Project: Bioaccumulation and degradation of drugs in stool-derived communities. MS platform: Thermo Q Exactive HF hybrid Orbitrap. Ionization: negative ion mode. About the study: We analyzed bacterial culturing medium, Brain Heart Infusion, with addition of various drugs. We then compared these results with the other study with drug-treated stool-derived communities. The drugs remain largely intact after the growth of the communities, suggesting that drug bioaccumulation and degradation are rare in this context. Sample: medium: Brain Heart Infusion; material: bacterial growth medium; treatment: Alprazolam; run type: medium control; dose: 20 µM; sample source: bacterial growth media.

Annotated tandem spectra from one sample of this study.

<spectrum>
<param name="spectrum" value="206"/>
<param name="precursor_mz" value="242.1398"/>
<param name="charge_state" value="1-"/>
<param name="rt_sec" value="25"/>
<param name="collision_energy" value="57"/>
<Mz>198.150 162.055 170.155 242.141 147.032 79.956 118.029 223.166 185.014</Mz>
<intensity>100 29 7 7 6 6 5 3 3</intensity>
<ion>"C11H20NO2- (loss of CO2)" "C9H8NO2- (loss of C3H12O2)" "C10H20NO- (loss of C2O3)" "" "" "" "C7H4NO-" "" ""</ion>
</spectrum>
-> Tentative composition C12H20NO4-. Confidence 0.56.

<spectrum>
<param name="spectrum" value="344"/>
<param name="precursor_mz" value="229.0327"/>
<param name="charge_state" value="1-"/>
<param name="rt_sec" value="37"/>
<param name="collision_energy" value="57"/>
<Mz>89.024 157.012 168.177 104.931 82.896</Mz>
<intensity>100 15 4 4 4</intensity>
<ion>"C3H5O3-" "C4H6NaO5- (loss of C3H4O2)" "" "" ""</ion>
</spectrum>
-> Composition C7H10NaO7-; not identified further. This ion alone may not settle the call. Confidence 0.94.

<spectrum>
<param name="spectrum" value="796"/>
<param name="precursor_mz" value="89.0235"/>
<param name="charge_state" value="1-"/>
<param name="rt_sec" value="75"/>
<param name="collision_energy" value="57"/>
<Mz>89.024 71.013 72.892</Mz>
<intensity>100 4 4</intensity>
<ion>"C3H5O3- precursor" "C3H3O2- (loss of H2O)" ""</ion>
</spectrum>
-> Composition C3H5O3-; not identified further. Possibly formed in the source. Confidence 0.99.
